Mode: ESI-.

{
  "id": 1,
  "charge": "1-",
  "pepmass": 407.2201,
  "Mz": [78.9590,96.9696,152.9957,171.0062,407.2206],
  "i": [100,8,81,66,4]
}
Lipid LPA 16:1 (C19H37O7P, [M-H]-); chains and positions are not fixed. Estimated probability 0.97. Collision energy 27.5.
Fragment ions: 407.2206 C19H36O7P- precursor; 171.0062 C3H8O6P-; 152.9957 C3H6O5P-; 96.9696 H2O4P-; 78.9590 O3P-

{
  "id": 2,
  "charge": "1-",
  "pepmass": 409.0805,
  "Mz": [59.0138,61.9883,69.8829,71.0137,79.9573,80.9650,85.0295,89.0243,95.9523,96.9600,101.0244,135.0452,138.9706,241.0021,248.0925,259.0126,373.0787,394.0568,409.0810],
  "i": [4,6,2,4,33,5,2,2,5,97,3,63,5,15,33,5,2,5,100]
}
C15H21O11S-; most likely C15H22O11S as [M-H]-. No structure assigned. Estimated probability 0.94. Collision energy 27.5.
Fragment ions: 409.0810 C15H21O11S- precursor; 259.0126 C6H11O9S-; 241.0021 C6H9O8S-; 138.9706 C2H3O5S-; 135.0452 C8H7O2-; 96.9600 HO4S-; 80.9650 HO3S-

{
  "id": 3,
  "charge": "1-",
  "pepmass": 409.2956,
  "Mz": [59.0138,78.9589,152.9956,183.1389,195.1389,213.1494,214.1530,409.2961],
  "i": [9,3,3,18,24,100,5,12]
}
The ion is C24H41O5-. Estimated probability 1.00. Collision energy 27.5.
Fragment ions: 409.2961 C24H41O5- precursor; 213.1494 C12H21O3-; 195.1389 C12H19O2-; 183.1389 C11H19O2-; 59.0138 C2H3O2-

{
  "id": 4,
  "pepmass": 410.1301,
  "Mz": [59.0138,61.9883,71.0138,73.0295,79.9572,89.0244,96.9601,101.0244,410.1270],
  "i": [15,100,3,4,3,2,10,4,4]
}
Not annotated. Collision energy 27.5.

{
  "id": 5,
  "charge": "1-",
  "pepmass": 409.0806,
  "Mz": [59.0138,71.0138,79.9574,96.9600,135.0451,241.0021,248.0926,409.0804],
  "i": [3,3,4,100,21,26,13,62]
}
C15H21O11S-; most likely C15H22O11S as [M-H]-. No structure assigned. Estimated probability 0.95. Collision energy 27.5.
Fragment ions: 409.0804 C15H21O11S- precursor; 241.0021 C6H9O8S-; 135.0451 C8H7O2-; 96.9600 HO4S-

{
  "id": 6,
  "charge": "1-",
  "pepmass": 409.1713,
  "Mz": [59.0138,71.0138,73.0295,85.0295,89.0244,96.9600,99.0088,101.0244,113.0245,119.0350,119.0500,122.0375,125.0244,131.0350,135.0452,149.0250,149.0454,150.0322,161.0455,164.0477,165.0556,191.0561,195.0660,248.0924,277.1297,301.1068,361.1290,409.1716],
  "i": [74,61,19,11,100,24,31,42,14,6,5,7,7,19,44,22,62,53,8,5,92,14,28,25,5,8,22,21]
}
C17H29O11-; most likely C17H30O11 as [M-H]-. No structure assigned. Estimated probability 0.93. Collision energy 27.5.
Fragment ions: 409.1716 C17H29O11- precursor; 277.1297 C12H21O7-; 195.0660 C10H11O4-; 191.0561 C7H11O6-; 165.0556 C9H9O3-; 161.0455 C6H9O5-; 150.0322 C8H6O3-•; 149.0454 C5H9O5-; 149.0250 C8H5O3-; 135.0452 C8H7O2-; 131.0350 C5H7O4-; 125.0244 C6H5O3-; 119.0500 C8H7O-; 119.0350 C4H7O4-; 113.0245 C5H5O3-; 101.0244 C4H5O3-; 99.0088 C4H3O3-; 89.0244 C3H5O3-; 85.0295 C4H5O2-; 73.0295 C3H5O2-; 71.0138 C3H3O2-; 59.0138 C2H3O2-

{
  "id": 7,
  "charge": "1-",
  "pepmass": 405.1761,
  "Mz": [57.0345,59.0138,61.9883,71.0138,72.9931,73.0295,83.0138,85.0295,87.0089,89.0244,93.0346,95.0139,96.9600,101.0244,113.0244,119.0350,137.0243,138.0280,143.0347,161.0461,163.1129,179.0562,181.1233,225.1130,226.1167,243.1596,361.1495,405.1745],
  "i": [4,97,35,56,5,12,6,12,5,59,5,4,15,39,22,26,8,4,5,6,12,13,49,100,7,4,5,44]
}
The ion is C18H29O10-. Class: Fatty Acyls. Estimated probability 1.00. Collision energy 27.5.
Fragment ions: 405.1745 C18H29O10- precursor; 225.1130 C12H17O4-; 181.1233 C11H17O2-; 179.0562 C6H11O6-; 163.1129 C11H15O-; 161.0461 C6H9O5-; 143.0347 C6H7O4-; 137.0243 C7H5O3-; 119.0350 C4H7O4-; 113.0244 C5H5O3-; 101.0244 C4H5O3-; 95.0139 C5H3O2-; 93.0346 C6H5O-; 89.0244 C3H5O3-; 87.0089 C3H3O3-; 85.0295 C4H5O2-; 83.0138 C4H3O2-; 73.0295 C3H5O2-; 72.9931 C2HO3-; 71.0138 C3H3O2-; 59.0138 C2H3O2-

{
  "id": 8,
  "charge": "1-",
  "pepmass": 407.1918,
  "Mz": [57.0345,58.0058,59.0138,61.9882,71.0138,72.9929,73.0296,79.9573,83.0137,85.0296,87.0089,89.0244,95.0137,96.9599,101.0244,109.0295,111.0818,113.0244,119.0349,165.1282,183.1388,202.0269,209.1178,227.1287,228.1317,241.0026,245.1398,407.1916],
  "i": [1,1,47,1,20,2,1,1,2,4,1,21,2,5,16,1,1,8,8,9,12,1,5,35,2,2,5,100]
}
The ion is C18H31O10-. Estimated probability 1.00. Collision energy 27.5.
Fragment ions: 407.1916 C18H31O10- precursor; 245.1398 C12H21O5-; 227.1287 C12H19O4-; 209.1178 C12H17O3-; 183.1388 C11H19O2-; 165.1282 C11H17O-; 119.0349 C4H7O4-; 113.0244 C5H5O3-; 101.0244 C4H5O3-; 89.0244 C3H5O3-; 85.0296 C4H5O2-; 83.0137 C4H3O2-; 72.9929 C2HO3-; 71.0138 C3H3O2-; 59.0138 C2H3O2-

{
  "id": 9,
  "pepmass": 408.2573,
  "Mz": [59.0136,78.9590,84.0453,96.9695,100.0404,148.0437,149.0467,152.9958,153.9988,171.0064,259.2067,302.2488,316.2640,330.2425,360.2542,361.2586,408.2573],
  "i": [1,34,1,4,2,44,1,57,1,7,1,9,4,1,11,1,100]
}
Unassigned. Collision energy 27.5.

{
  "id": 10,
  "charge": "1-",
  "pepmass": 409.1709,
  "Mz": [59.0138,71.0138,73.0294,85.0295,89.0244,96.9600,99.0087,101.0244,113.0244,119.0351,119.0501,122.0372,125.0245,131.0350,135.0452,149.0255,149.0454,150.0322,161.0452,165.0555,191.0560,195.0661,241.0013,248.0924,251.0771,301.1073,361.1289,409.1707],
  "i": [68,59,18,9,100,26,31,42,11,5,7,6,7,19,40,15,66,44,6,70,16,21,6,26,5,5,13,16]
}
C17H29O11-; most likely C17H30O11 as [M-H]-. No structure assigned. Estimated probability 0.93. Collision energy 27.5.
Fragment ions: 409.1707 C17H29O11- precursor; 251.0771 C9H15O8-; 195.0661 C10H11O4-; 191.0560 C7H11O6-; 165.0555 C9H9O3-; 161.0452 C6H9O5-; 150.0322 C8H6O3-•; 149.0454 C5H9O5-; 149.0255 C8H5O3-; 135.0452 C8H7O2-; 131.0350 C5H7O4-; 125.0245 C6H5O3-; 119.0501 C8H7O-; 119.0351 C4H7O4-; 113.0244 C5H5O3-; 101.0244 C4H5O3-; 99.0087 C4H3O3-; 89.0244 C3H5O3-; 85.0295 C4H5O2-; 73.0294 C3H5O2-; 71.0138 C3H3O2-; 59.0138 C2H3O2-

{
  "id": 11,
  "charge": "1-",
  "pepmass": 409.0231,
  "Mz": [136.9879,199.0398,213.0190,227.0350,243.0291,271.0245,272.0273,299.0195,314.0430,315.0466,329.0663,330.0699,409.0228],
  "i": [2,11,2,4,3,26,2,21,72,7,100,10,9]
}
C17H13O10S-; most likely C17H14O10S as [M-H]-. No structure assigned. Estimated probability 0.99. Collision energy 27.5.
Fragment ions: 409.0228 C17H13O10S- precursor; 329.0663 C17H13O7- loss of SO3; 314.0430 C16H10O7-•; 199.0398 C12H7O3-

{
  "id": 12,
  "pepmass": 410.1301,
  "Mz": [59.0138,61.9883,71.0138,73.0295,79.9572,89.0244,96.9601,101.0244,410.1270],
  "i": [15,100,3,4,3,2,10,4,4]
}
No annotation. Collision energy 27.5.

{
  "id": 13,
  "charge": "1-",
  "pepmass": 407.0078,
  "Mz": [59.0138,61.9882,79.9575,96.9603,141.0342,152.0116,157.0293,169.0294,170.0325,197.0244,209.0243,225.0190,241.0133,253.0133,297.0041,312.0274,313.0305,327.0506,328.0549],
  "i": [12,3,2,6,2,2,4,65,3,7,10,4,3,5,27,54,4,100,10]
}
C17H11O10S-; most likely C17H12O10S as [M-H]-. No structure assigned. Estimated probability 0.96. Collision energy 27.5.
Fragment ions: 327.0506 C17H11O7- loss of SO3; 96.9603 HO4S-; 59.0138 C2H3O2-

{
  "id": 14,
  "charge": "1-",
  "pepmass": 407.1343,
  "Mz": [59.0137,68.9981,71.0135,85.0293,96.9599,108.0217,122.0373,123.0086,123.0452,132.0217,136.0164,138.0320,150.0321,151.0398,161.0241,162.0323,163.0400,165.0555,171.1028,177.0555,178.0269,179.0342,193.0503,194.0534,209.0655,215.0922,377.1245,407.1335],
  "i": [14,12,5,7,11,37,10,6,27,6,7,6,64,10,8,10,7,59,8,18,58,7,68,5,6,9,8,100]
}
C20H23O9-; most likely C20H24O9 as [M-H]-. No structure assigned. Estimated probability 0.98. Collision energy 27.5.
Fragment ions: 407.1335 C20H23O9- precursor; 377.1245 C19H21O8- loss of CH2O; 215.0922 C10H15O5-; 193.0503 C10H9O4-; 178.0269 C9H6O4-•; 177.0555 C10H9O3-; 171.1028 C9H15O3-; 165.0555 C9H9O3-; 163.0400 C9H7O3-; 162.0323 C9H6O3-•; 161.0241 C9H5O3-; 151.0398 C8H7O3-; 150.0321 C8H6O3-•; 123.0452 C7H7O2-; 122.0373 C7H6O2-•; 108.0217 C6H4O2-•; 85.0293 C4H5O2-; 71.0135 C3H3O2-; 68.9981 C3HO2-; 59.0137 C2H3O2-

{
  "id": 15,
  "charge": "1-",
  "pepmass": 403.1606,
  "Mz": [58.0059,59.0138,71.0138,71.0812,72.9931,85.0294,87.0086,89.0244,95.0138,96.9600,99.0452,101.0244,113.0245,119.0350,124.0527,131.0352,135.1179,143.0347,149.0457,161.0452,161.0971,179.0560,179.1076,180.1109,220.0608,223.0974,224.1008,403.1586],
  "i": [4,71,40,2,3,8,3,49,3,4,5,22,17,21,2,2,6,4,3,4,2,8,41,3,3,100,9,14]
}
The ion is C18H27O10-. Estimated probability 1.00. Collision energy 27.5.
Fragment ions: 403.1586 C18H27O10- precursor; 223.0974 C12H15O4-; 179.1076 C11H15O2-; 179.0560 C6H11O6-; 135.1179 C10H15-; 119.0350 C4H7O4-; 113.0245 C5H5O3-; 101.0244 C4H5O3-; 99.0452 C5H7O2-; 89.0244 C3H5O3-; 85.0294 C4H5O2-; 71.0138 C3H3O2-; 59.0138 C2H3O2-

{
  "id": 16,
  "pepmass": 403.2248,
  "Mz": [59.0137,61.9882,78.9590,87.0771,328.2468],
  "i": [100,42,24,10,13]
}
No confident match or formula. Collision energy 27.5.

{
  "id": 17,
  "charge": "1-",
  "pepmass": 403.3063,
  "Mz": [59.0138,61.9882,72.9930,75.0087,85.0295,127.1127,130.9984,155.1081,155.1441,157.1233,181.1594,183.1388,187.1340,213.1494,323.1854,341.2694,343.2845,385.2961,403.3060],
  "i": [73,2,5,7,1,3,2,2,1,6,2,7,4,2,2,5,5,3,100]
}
Tentative composition C22H43O6-. Estimated probability 0.68. Collision energy 27.5.
Fragment ions: 403.3060 C22H43O6- precursor; 341.2694 C20H37O4- loss of C2H6O2; 187.1340 C10H19O3-; 183.1388 C11H19O2-; 157.1233 C9H17O2-; 75.0087 C2H3O3-; 72.9930 C2HO3-; 59.0138 C2H3O2-

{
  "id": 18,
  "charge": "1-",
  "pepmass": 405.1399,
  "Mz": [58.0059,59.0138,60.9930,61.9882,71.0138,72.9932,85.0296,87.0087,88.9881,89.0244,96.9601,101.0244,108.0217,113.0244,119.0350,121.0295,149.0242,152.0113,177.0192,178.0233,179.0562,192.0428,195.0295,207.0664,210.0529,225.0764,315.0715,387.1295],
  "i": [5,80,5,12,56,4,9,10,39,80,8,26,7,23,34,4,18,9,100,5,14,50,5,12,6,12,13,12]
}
The ion is C17H25O11-. Estimated probability 1.00. Collision energy 27.5.
Fragment ions: 387.1295 C17H23O10- loss of H2O; 225.0764 C11H13O5-; 207.0664 C11H11O4-; 195.0295 C9H7O5-; 192.0428 C10H8O4-•; 179.0562 C6H11O6-; 177.0192 C9H5O4-; 149.0242 C8H5O3-; 119.0350 C4H7O4-; 113.0244 C5H5O3-; 101.0244 C4H5O3-; 89.0244 C3H5O3-; 88.9881 C2HO4-; 87.0087 C3H3O3-; 85.0296 C4H5O2-; 71.0138 C3H3O2-; 60.9930 CHO3-; 59.0138 C2H3O2-

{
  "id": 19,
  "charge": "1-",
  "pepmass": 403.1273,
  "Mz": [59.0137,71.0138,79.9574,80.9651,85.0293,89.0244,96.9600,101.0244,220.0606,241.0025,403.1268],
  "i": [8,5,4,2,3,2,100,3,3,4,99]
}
C14H27O11S-; most likely C14H28O11S as [M-H]-. No structure assigned. Estimated probability 0.98. Collision energy 27.5.
Fragment ions: 403.1268 C14H27O11S- precursor; 241.0025 C6H9O8S-; 96.9600 HO4S-; 71.0138 C3H3O2-; 59.0137 C2H3O2-

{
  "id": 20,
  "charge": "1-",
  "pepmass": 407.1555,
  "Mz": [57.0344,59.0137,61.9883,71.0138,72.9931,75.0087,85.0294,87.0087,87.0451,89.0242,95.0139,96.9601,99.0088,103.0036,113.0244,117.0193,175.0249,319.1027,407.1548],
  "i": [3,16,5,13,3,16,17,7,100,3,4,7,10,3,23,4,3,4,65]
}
C17H27O11-; most likely C17H28O11 as [M-H]-. No structure assigned. Estimated probability 0.99. Collision energy 27.5.
Fragment ions: 407.1548 C17H27O11- precursor; 113.0244 C5H5O3-; 99.0088 C4H3O3-; 87.0451 C4H7O2-; 87.0087 C3H3O3-; 85.0294 C4H5O2-; 75.0087 C2H3O3-; 71.0138 C3H3O2-; 59.0137 C2H3O2-

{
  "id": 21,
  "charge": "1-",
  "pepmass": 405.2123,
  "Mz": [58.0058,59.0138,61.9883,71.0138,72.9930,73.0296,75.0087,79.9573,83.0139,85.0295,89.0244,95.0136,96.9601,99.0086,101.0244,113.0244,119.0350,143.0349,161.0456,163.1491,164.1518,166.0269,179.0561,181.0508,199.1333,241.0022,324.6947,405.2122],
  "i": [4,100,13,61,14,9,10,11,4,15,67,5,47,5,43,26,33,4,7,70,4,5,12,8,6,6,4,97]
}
The ion is C19H33O9-. Estimated probability 1.00. Collision energy 27.5.
Fragment ions: 405.2122 C19H33O9- precursor; 181.0508 C9H9O4-; 179.0561 C6H11O6-; 163.1491 C12H19-; 161.0456 C6H9O5-; 119.0350 C4H7O4-; 113.0244 C5H5O3-; 101.0244 C4H5O3-; 99.0086 C4H3O3-; 95.0136 C5H3O2-; 89.0244 C3H5O3-; 85.0295 C4H5O2-; 83.0139 C4H3O2-; 75.0087 C2H3O3-; 73.0296 C3H5O2-; 72.9930 C2HO3-; 71.0138 C3H3O2-; 59.0138 C2H3O2-

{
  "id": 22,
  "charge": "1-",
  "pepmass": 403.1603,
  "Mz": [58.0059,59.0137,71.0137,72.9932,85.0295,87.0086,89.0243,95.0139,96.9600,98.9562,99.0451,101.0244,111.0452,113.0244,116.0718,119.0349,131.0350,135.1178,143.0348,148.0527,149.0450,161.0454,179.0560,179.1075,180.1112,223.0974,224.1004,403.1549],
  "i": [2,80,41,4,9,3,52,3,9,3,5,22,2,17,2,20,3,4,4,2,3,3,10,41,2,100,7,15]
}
C18H27O10-; most likely C18H28O10 as [M-H]-. No structure assigned. Estimated probability 0.99. Collision energy 27.5.
Fragment ions: 223.0974 C12H15O4-; 179.1075 C11H15O2-; 179.0560 C6H11O6-; 135.1178 C10H15-; 119.0349 C4H7O4-; 113.0244 C5H5O3-; 101.0244 C4H5O3-; 99.0451 C5H7O2-; 89.0243 C3H5O3-; 85.0295 C4H5O2-; 71.0137 C3H3O2-; 59.0137 C2H3O2-

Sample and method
Study organism: Bassia scoparia
Acquired on: Q Exactive
Project: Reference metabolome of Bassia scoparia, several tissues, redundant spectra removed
